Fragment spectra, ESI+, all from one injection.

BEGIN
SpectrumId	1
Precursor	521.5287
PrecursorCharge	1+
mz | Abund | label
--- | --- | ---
521.5302 | 100 | C35H69O2+ precursor
467.4830 | 45 | C31H63O2+ (loss of C4H6)
95.0854 | 12 | C7H11+
97.1011 | 10 | C7H13+
109.1012 | 9 | C8H13+
111.1169 | 7 | C8H15+
123.1169 | 6 | C9H15+
139.1120 | 4 | C9H15O+
137.1327 | 3 | C10H17+
149.1327 | 3 | C11H17+
153.1277 | 3 | C10H17O+
447.4567 | 3 | C31H59O+ (loss of C4H10O)
163.1484 | 3 | C12H19+
135.1169 | 3 | C10H15+
121.1012 | 3 | C9H13+
167.1433 | 2 | C11H19O+
125.0963 | 2 | C8H13O+
125.1328 | 2 | C9H17+
181.1592 | 2 | C12H21O+
177.1644 | 2 | C13H21+
103.0754 | 2 | C5H11O2+
431.4607 | 2 | 
END
Best ion formula, uncertain: C35H69O2+. Another ion of the same compound would help confirm this. tR 66.7 min.

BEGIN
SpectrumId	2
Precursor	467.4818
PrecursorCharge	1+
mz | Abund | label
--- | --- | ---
467.4831 | 100 | C31H63O2+ precursor
103.0753 | 67 | C5H11O2+
97.1010 | 47 | C7H13+
135.1170 | 47 | C10H15+
139.1119 | 41 | C9H15O+
149.1326 | 40 | C11H17+
125.0962 | 36 | C8H13O+
121.1012 | 36 | C9H13+
153.1275 | 36 | C10H17O+
95.0853 | 34 | C7H11+
163.1483 | 33 | C12H19+
109.1011 | 30 | C8H13+
117.0910 | 28 | C6H13O2+
201.1852 | 23 | C12H25O2+
229.2162 | 23 | C14H29O2+
215.2009 | 22 | C13H27O2+
257.2477 | 22 | C16H33O2+
167.1432 | 21 | C11H19O+
243.2320 | 21 | C15H31O2+
111.1168 | 19 | C8H15+
111.0805 | 19 | C7H11O+
177.1639 | 19 | C13H21+
END
Best ion formula, uncertain: C31H63O2+. Possibly an in-source product of scan 1. tR 66.7 min.

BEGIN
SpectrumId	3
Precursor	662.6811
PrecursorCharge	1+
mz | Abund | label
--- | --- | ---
296.3315 | 100 | C20H42N+
268.3003 | 37 | C18H38N+
644.6708 | 18 | C44H86NO+ (loss of H2O)
293.3037 | 14 | 
292.3005 | 10 | C20H38N+
97.1011 | 5 | C7H13+
294.3069 | 5 | 
314.3422 | 4 | C20H44NO+
111.1170 | 3 | 
311.3145 | 3 | 
95.0854 | 3 | 
310.3114 | 2 | 
END
Ion formula C44H88NO2+; adduct and structure open. tR 67.0 min.

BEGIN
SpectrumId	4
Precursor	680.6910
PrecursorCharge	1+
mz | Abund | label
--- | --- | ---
662.6811 | 100 | C44H88NO2+ (loss of H2O)
312.3265 | 76 | C20H42NO+
368.3893 | 54 | C24H50NO+
294.3159 | 47 | C20H40N+
296.3315 | 12 | 
644.6704 | 12 | C44H86NO+ (loss of 2 H2O)
95.0854 | 7 | 
352.3947 | 5 | 
109.1012 | 5 | C8H13+
330.3372 | 5 | C20H44NO2+
284.2951 | 5 | C18H38NO+
282.3160 | 5 | C19H40N+
396.4202 | 4 | 
661.7010 | 4 | 
268.3002 | 4 | C18H38N+
367.3772 | 4 | 
97.1011 | 4 | 
353.3965 | 4 | 
266.2848 | 3 | 
366.3738 | 3 | 
123.1171 | 2 | C9H15+
END
Lipid Cer 44:0;O2 (C44H89NO3, [M+H]+), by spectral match. Only the total of carbons and double bonds is known. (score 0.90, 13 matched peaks). tR 67.5 min.

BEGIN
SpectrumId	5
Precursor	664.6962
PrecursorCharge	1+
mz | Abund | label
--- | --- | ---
296.3315 | 100 | C20H42N+
646.6862 | 37 | C44H88NO+ (loss of H2O)
368.3892 | 29 | C24H50NO+
268.3002 | 13 | C18H38N+
314.3423 | 9 | C20H44NO+
496.2692 | 5 | 
396.4208 | 3 | 
97.1010 | 2 | 
552.3304 | 2 | 
END
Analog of Cer 44:0;O2; mass difference -15.9949, -O. So [M+H]+ of C44H89NO2. The formula is firmer than the structure. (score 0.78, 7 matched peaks). tR 68.2 min.

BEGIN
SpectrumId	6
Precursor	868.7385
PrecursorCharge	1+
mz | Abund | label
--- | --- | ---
523.4728 | 100 | C33H63O4+
623.5050 | 25 | C41H67O4+
595.4737 | 25 | C39H63O4+
95.0854 | 19 | C7H11+
109.1012 | 14 | C8H13+
211.2060 | 10 | C14H27O+
184.0735 | 10 | 
131.0857 | 10 | C10H11+
239.2373 | 9 | C16H31O+
91.0541 | 8 | C7H7+
123.1169 | 8 | C9H15+
119.0857 | 7 | C9H11+
145.1013 | 7 | C11H13+
285.2429 | 7 | C17H33O3+
313.2744 | 7 | C19H37O3+
117.0700 | 7 | C9H9+
159.1171 | 6 | C12H15+
293.2271 | 6 | C22H29+
133.1013 | 6 | C10H13+
171.1170 | 6 | C13H15+
97.1010 | 6 | C7H13+
105.0699 | 5 | C8H9+
END
Level 3: TG 52:6 | C55H94O6 | [M+NH4]+. tR 69.3 min.

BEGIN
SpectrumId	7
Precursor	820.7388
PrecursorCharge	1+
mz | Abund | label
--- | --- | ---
522.4606 | 100 | 
550.4924 | 98 | 
576.5076 | 70 | 
521.4577 | 52 | C33H61O4+
549.4885 | 45 | C35H65O4+
575.5045 | 27 | C37H67O4+
95.0854 | 22 | C7H11+
548.4770 | 20 | 
109.1012 | 17 | C8H13+
604.5392 | 16 | 
237.2218 | 16 | C16H29O+
265.2528 | 15 | C18H33O+
135.1171 | 14 | C10H15+
121.1013 | 13 | C9H13+
97.1011 | 10 | C7H13+
211.2061 | 9 | C14H27O+
123.1170 | 9 | C9H15+
547.4724 | 9 | C35H63O4+
266.2565 | 8 | 
111.1169 | 7 | C8H15+
149.1327 | 7 | C11H17+
238.2252 | 7 | 
END
triacylglycerol; TG 48:2; C51H94O6; [M+NH4]+. tR 69.6 min.

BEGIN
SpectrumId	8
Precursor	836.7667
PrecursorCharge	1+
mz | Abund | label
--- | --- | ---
537.4889 | 100 | C34H65O4+
563.5045 | 89 | C36H67O4+
577.5197 | 64 | C37H69O4+
549.4885 | 48 | C35H65O4+
591.5360 | 33 | C38H71O4+
95.0854 | 28 | C7H11+
109.1012 | 22 | C8H13+
565.5195 | 18 | C36H69O4+
123.1170 | 14 | C9H15+
265.2530 | 14 | C18H33O+
97.1011 | 13 | C7H13+
239.2374 | 10 | C16H31O+
111.1169 | 9 | C8H15+
137.1328 | 8 | C10H17+
121.1013 | 7 | C9H13+
135.1172 | 7 | C10H15+
151.1486 | 5 | C11H19+
247.2425 | 5 | C18H31+
211.2061 | 4 | C14H27O+
149.1327 | 3 | 
313.2741 | 3 | 
184.0734 | 3 | 
END
Lipid: TG 49:1 (C52H98O6, [M+NH4]+). tR 70.6 min.

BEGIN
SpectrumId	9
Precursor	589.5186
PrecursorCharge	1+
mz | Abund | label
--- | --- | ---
95.0854 | 100 | C7H11+
121.1013 | 71 | C9H13+
135.1171 | 65 | C10H15+
109.1013 | 59 | C8H13+
97.1011 | 50 | C7H13+
93.0698 | 30 | C7H9+
149.1328 | 30 | C11H17+
107.0856 | 28 | C8H11+
123.1171 | 20 | C9H15+
111.1169 | 19 | C8H15+
163.1484 | 12 | C12H19+
137.1328 | 11 | C10H17+
589.5237 | 11 | C38H69O4+ precursor
151.1483 | 9 | C11H19+
111.0805 | 8 | C7H11O+
251.2378 | 8 | C17H31O+
139.1119 | 7 | C9H15O+
265.2534 | 7 | C18H33O+
233.2269 | 6 | C17H29+
97.0648 | 6 | C6H9O+
153.1277 | 6 | C10H17O+
247.2424 | 6 | C18H31+
END
Ion formula C38H69O4+; adduct and structure open. tR 70.9 min.

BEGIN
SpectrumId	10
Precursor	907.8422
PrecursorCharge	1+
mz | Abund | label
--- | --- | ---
607.5583 | 100 | 
606.5510 | 76 | 
608.5610 | 76 | C38H74NO4+
605.5446 | 49 | C34H73N2O6+
579.5272 | 34 | 
633.5745 | 29 | 
95.0854 | 25 | C7H11+
634.5764 | 25 | C40H76NO4+
184.0735 | 25 | 
580.5292 | 22 | C36H70NO4+
578.5222 | 21 | 
109.1012 | 19 | C8H13+
265.2526 | 17 | C18H33O+
266.2562 | 17 | 
97.1011 | 17 | C7H13+
632.5701 | 16 | 
604.5397 | 16 | 
135.1171 | 13 | C10H15+
121.1013 | 12 | C9H13+
96.0887 | 9 | 
111.1169 | 9 | C8H15+
123.1170 | 9 | C9H15+
END
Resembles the [M+NH4]+ spectrum of TG 52:1 (m/z 878.8171); the precursor differs by +CH3N. Formula C56H107NO6, [M+NH4]+. The formula is firmer than the structure. tR 71.8 min.

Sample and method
Source: Homo sapiens
MS platform: LTQ Orbitrap Velos
Study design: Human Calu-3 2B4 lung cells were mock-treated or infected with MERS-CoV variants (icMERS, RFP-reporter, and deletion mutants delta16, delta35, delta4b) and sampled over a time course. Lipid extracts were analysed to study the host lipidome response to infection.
Run details: treatment: mock infection; method: lipidomics, positive mode; time: 18 hours; material: Calu-3 2B4 cells
Dataset: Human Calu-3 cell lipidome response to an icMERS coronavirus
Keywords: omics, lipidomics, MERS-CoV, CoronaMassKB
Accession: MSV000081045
